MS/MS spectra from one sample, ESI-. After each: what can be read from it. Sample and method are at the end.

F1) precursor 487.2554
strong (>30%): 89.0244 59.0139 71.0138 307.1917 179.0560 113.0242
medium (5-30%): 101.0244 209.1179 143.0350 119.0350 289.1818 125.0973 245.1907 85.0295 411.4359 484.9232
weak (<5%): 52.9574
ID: The ion is C24H39O10-. Estimated probability 0.99. CE 27.5.
Assigned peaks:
m/z 59.0139 C2H3O2-
m/z 71.0138 C3H3O2-
m/z 85.0295 C4H5O2-
m/z 89.0244 C3H5O3-
m/z 101.0244 C4H5O3-
m/z 113.0242 C5H5O3-
m/z 119.0350 C4H7O4-
m/z 125.0973 C8H13O-
m/z 143.0350 C6H7O4-
m/z 179.0560 C6H11O6-
m/z 209.1179 C12H17O3-
m/z 245.1907 C17H25O-
m/z 289.1818 C18H25O3-
m/z 307.1917 C18H27O4-

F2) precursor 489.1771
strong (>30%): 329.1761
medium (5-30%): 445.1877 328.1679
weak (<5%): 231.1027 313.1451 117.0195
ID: Tentative composition C25H29O10-. Estimated probability 0.52. CE 27.5.
Assigned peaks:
m/z 329.1761 C20H25O4-
m/z 445.1877 C24H29O8-

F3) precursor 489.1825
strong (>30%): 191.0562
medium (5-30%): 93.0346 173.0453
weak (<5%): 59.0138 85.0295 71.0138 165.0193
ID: No confident match or formula. CE 27.5.

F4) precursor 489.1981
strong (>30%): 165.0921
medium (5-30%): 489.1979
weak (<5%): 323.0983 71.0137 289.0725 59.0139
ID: The ion is C22H33O12-. Estimated probability 1.00. CE 27.5.
Assigned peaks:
m/z 165.0921 C10H13O2-
m/z 489.1979 precursor

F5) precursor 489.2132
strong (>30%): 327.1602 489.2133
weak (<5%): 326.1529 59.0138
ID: Likely formula C26H34O9 ([M-H]-, ion C26H33O9-). Estimated probability 0.99. CE 27.5.
Assigned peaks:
m/z 327.1602 C20H23O4-
m/z 489.2133 precursor

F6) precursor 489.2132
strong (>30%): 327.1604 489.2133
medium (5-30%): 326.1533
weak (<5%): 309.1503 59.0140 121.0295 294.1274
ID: Likely formula C26H34O9 ([M-H]-, ion C26H33O9-). Estimated probability 0.99. CE 27.5.
Assigned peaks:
m/z 327.1604 C20H23O4-
m/z 489.2133 precursor

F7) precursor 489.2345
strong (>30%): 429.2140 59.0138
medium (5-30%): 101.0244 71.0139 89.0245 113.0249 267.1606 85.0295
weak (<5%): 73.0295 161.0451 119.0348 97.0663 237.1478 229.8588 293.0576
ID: The ion is C23H37O11-. Estimated probability 1.00. CE 27.5.
Assigned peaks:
m/z 59.0138 C2H3O2-
m/z 71.0139 C3H3O2-
m/z 73.0295 C3H5O2-
m/z 85.0295 C4H5O2-
m/z 89.0245 C3H5O3-
m/z 101.0244 C4H5O3-
m/z 113.0249 C5H5O3-
m/z 267.1606 C15H23O4-
m/z 429.2140 C21H33O9-

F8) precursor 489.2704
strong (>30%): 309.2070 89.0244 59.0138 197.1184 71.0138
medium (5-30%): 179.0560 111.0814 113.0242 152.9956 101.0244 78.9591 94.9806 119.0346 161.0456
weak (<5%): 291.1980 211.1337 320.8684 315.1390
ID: The ion is C24H41O10-. Estimated probability 1.00. CE 27.5.
Assigned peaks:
m/z 59.0138 C2H3O2-
m/z 71.0138 C3H3O2-
m/z 89.0244 C3H5O3-
m/z 101.0244 C4H5O3-
m/z 111.0814 C7H11O-
m/z 113.0242 C5H5O3-
m/z 119.0346 C4H7O4-
m/z 161.0456 C6H9O5-
m/z 179.0560 C6H11O6-
m/z 197.1184 C11H17O3-
m/z 211.1337 C12H19O3-
m/z 309.2070 C18H29O4-

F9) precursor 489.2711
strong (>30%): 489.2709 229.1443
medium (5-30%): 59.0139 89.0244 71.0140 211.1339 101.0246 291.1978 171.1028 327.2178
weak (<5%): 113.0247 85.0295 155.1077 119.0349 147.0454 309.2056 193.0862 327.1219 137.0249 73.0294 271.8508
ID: Likely formula C24H42O10 ([M-H]-, ion C24H41O10-). Likely class: Fatty Acyls. Estimated probability 0.98. CE 27.5.
Chance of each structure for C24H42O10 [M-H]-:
0.13 CCC=CCC(O)C(C=CC(O)CCCCCCCC(=O)O)OC1OC(CO)C(O)C(O)C1O (in silico)
0.87 not listed
Assigned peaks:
m/z 59.0139 C2H3O2-
m/z 71.0140 C3H3O2-
m/z 73.0294 C3H5O2-
m/z 85.0295 C4H5O2-
m/z 89.0244 C3H5O3-
m/z 101.0246 C4H5O3-
m/z 113.0247 C5H5O3-
m/z 119.0349 C4H7O4-
m/z 137.0249 C7H5O3-
m/z 147.0454 C9H7O2-
m/z 155.1077 C9H15O2-
m/z 171.1028 C9H15O3-
m/z 193.0862 C11H13O3-
m/z 211.1339 C12H19O3-
m/z 229.1443 C12H21O4-
m/z 327.2178 C18H31O5-
m/z 489.2709 precursor

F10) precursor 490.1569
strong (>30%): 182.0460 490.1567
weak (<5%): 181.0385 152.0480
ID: The ion is C20H28NO13-. Estimated probability 0.93. CE 27.5.
Assigned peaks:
m/z 182.0460 C8H8NO4-
m/z 490.1567 precursor

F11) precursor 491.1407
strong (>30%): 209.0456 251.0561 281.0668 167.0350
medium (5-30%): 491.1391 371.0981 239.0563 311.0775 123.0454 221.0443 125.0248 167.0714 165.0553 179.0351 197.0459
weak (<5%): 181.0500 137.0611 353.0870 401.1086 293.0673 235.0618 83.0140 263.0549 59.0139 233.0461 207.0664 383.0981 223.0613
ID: Likely formula C20H28O14 ([M-H]-, ion C20H27O14-). Estimated probability 0.99. CE 27.5.
Chance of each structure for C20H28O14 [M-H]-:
0.49 CC(=O)c1c(O)c(C2OC(CO)C(O)C(O)C2O)c(O)c(C2OC(CO)C(O)C(O)C2O)c1O
0.51 not listed
Assigned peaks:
m/z 123.0454 C7H7O2-
m/z 125.0248 C6H5O3-
m/z 165.0553 C9H9O3-
m/z 167.0350 C8H7O4-
m/z 167.0714 C9H11O3-
m/z 179.0351 C9H7O4-
m/z 181.0500 C9H9O4-
m/z 197.0459 C9H9O5-
m/z 209.0456 C10H9O5-
m/z 239.0563 C11H11O6-
m/z 251.0561 C12H11O6-
m/z 281.0668 C13H13O7-
m/z 311.0775 C14H15O8-
m/z 371.0981 C16H19O10-
m/z 491.1391 precursor

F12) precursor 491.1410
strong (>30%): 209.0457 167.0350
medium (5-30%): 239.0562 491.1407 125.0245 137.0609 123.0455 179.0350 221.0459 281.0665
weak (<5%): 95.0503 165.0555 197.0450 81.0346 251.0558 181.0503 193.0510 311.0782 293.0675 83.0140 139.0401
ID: The ion is C20H27O14-. Likely class: Organooxygen compounds. Estimated probability 1.00. CE 27.5.
Assigned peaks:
m/z 95.0503 C6H7O-
m/z 123.0455 C7H7O2-
m/z 125.0245 C6H5O3-
m/z 137.0609 C8H9O2-
m/z 165.0555 C9H9O3-
m/z 167.0350 C8H7O4-
m/z 179.0350 C9H7O4-
m/z 209.0457 C10H9O5-
m/z 221.0459 C11H9O5-
m/z 239.0562 C11H11O6-
m/z 281.0665 C13H13O7-
m/z 491.1407 precursor

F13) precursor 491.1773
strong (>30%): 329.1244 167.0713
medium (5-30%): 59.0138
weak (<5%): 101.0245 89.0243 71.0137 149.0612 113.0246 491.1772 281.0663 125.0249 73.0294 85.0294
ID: The ion is C21H31O13-. Estimated probability 1.00. CE 27.5.
Assigned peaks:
m/z 59.0138 C2H3O2-
m/z 89.0243 C3H5O3-
m/z 101.0245 C4H5O3-
m/z 167.0713 C9H11O3-
m/z 329.1244 C15H21O8-
m/z 491.1772 precursor

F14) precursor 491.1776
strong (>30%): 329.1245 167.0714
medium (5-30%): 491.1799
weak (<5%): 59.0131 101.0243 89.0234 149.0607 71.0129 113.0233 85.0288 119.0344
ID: The ion is C21H31O13-. Estimated probability 1.00. CE 27.5.
Assigned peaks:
m/z 59.0131 C2H3O2-
m/z 101.0243 C4H5O3-
m/z 167.0714 C9H11O3-
m/z 329.1245 C15H21O8-
m/z 491.1799 precursor

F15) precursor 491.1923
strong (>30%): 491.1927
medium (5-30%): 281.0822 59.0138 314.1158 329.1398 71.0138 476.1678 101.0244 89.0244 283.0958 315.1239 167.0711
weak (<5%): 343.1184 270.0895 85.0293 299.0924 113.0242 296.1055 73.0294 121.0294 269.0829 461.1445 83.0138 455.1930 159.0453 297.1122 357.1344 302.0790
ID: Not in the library, but it fragments like Isolariciresinol 9'-O-glucoside (COc1cc(C2c3cc(O)c(OC)cc3CC(CO)C2COC2OC(CO)C(O)C(O)C2O)ccc1O) offset by -30.0106 = -CH2O. Formula C25H32O10, [M-H]-. The link is tentative. CE 27.5.
Assigned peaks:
m/z 59.0138 C2H3O2-
m/z 71.0138 C3H3O2-
m/z 73.0294 C3H5O2-
m/z 83.0138 C4H3O2-
m/z 85.0293 C4H5O2-
m/z 89.0244 C3H5O3-
m/z 101.0244 C4H5O3-
m/z 113.0242 C5H5O3-
m/z 159.0453 C10H7O2-
m/z 269.0829 C16H13O4-
m/z 281.0822 C17H13O4-
m/z 296.1055 C18H16O4-•
m/z 299.0924 C17H15O5-
m/z 314.1158 C18H18O5-•
m/z 315.1239 C18H19O5-
m/z 329.1398 C19H21O5-
m/z 343.1184 C19H19O6-
m/z 491.1927 precursor

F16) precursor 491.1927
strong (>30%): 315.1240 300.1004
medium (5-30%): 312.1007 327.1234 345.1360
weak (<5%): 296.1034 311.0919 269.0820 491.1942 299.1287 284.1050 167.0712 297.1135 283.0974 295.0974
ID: Massonianoside B, C25H32O10, [M-H]-, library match (level 2). SMILES COc1cc(C2Oc3c(O)cc(CCCO)cc3C2CO)ccc1OC1OC(C)C(O)C(O)C1O Stereochemistry is not determined. CE 27.5.
Assigned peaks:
m/z 167.0712 C9H11O3-
m/z 300.1004 C17H16O5-•
m/z 312.1007 C18H16O5-•
m/z 315.1240 C18H19O5-
m/z 327.1234 C19H19O5-
m/z 491.1942 precursor

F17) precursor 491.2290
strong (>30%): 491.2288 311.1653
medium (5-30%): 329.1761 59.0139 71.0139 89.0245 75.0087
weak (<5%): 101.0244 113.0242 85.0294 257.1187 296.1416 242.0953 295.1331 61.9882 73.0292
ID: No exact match. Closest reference: a known compound, CC(C)=CCc1cc(OC2OC(CO)C(O)C(O)C2O)cc(CC=C(C)C)c1C(O)C(=O)O ([M-H]- 465.2130), shifted by +26.0157 (+C2H2). That gives C26H36O9 ([M-H]-). Treat the relationship as a lead only. CE 27.5.
Assigned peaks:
m/z 59.0139 C2H3O2-
m/z 71.0139 C3H3O2-
m/z 73.0292 C3H5O2-
m/z 85.0294 C4H5O2-
m/z 89.0245 C3H5O3-
m/z 101.0244 C4H5O3-
m/z 113.0242 C5H5O3-
m/z 311.1653 C20H23O3-
m/z 329.1761 C20H25O4-
m/z 491.2288 precursor

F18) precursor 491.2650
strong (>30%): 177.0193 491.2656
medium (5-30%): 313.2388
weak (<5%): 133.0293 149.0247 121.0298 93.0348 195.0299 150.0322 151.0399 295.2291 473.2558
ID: Likely formula C27H40O8 ([M-H]-, ion C27H39O8-). Estimated probability 0.98. CE 27.5.
Assigned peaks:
m/z 133.0293 C8H5O2-
m/z 149.0247 C8H5O3-
m/z 177.0193 C9H5O4-
m/z 313.2388 C18H33O4-
m/z 491.2656 precursor

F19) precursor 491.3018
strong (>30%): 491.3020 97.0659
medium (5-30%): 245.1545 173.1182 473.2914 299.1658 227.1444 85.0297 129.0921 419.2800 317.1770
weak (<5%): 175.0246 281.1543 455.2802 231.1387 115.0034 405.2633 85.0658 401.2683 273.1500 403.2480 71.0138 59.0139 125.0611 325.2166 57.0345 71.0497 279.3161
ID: Likely formula C28H44O7 ([M-H]-, ion C28H43O7-). Likely class: Steroids and steroid derivatives. Estimated probability 0.98. CE 27.5.
Assigned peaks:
m/z 85.0297 C4H5O2-
m/z 85.0658 C5H9O-
m/z 97.0659 C6H9O-
m/z 115.0034 C4H3O4-
m/z 129.0921 C7H13O2-
m/z 173.1182 C9H17O3-
m/z 175.0246 C6H7O6-
m/z 227.1444 C16H19O-
m/z 231.1387 C15H19O2-
m/z 245.1545 C16H21O2-
m/z 299.1658 C19H23O3-
m/z 317.1770 C19H25O4-
m/z 419.2800 C25H39O5-
m/z 455.2802 C28H39O5-
m/z 473.2914 C28H41O6-
m/z 491.3020 precursor

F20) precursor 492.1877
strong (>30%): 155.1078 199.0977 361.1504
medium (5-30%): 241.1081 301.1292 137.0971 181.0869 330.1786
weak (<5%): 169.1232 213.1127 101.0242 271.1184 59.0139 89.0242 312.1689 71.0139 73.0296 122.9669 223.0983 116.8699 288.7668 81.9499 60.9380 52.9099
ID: Tentative composition C24H30NO10-. Estimated probability 0.73. CE 27.5.
Assigned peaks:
m/z 137.0971 C9H13O-
m/z 155.1078 C9H15O2-
m/z 169.1232 C10H17O2-
m/z 181.0869 C10H13O3-
m/z 199.0977 C10H15O4-
m/z 241.1081 C12H17O5-
m/z 301.1292 C14H21O7-
m/z 361.1504 C16H25O9-

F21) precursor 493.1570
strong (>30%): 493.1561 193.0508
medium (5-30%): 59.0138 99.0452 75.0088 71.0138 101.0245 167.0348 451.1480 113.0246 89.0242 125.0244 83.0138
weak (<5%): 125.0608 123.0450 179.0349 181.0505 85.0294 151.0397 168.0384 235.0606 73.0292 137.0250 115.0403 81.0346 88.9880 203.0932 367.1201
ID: The ion is C20H29O14-. Estimated probability 0.90. CE 27.5.
Chance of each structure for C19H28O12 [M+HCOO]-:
0.20 COc1ccc(OC2OC(CO)C(OC3OC(CO)C(O)C(O)C3O)C(O)C2O)cc1
0.03 Orcinol gentiobioside, Cc1cc(O)cc(OC2OC(COC3OC(CO)C(O)C(O)C3O)C(O)C(O)C2O)c1
0.77 not listed
Assigned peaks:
m/z 59.0138 C2H3O2-
m/z 71.0138 C3H3O2-
m/z 73.0292 C3H5O2-
m/z 75.0088 C2H3O3-
m/z 81.0346 C5H5O-
m/z 83.0138 C4H3O2-
m/z 85.0294 C4H5O2-
m/z 88.9880 C2HO4-
m/z 89.0242 C3H5O3-
m/z 99.0452 C5H7O2-
m/z 101.0245 C4H5O3-
m/z 113.0246 C5H5O3-
m/z 115.0403 C5H7O3-
m/z 123.0450 C7H7O2-
m/z 125.0244 C6H5O3-
m/z 125.0608 C7H9O2-
m/z 137.0250 C7H5O3-
m/z 151.0397 C8H7O3-
m/z 167.0348 C8H7O4-
m/z 179.0349 C9H7O4-
m/z 181.0505 C9H9O4-
m/z 193.0508 C10H9O4-
m/z 203.0932 C9H15O5-
m/z 235.0606 C12H11O5-
m/z 493.1561 precursor

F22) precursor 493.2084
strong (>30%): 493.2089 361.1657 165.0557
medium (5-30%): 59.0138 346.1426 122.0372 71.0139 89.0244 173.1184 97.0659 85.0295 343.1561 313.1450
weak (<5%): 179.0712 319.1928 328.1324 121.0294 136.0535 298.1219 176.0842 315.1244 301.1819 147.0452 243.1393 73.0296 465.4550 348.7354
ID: Likely formula C25H34O10 ([M-H]-, ion C25H33O10-). Estimated probability 0.98. CE 27.5.
Chance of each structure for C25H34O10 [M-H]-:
0.18 Secoisolariciresinol 9-xyloside, COc1cc(CC(CO)C(COC2OCC(O)C(O)C2O)Cc2ccc(O)c(OC)c2)ccc1O
0.82 not listed
Assigned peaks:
m/z 59.0138 C2H3O2-
m/z 71.0139 C3H3O2-
m/z 85.0295 C4H5O2-
m/z 89.0244 C3H5O3-
m/z 97.0659 C6H9O-
m/z 121.0294 C7H5O2-
m/z 122.0372 C7H6O2-•
m/z 165.0557 C9H9O3-
m/z 173.1184 C9H17O3-
m/z 179.0712 C10H11O3-
m/z 313.1450 C19H21O4-
m/z 343.1561 C20H23O5-
m/z 346.1426 C19H22O6-•
m/z 361.1657 C20H25O6-
m/z 493.2089 precursor

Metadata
Source given for the study: Taxus wallichiana var. chinensis
MS platform: Q Exactive
Dataset: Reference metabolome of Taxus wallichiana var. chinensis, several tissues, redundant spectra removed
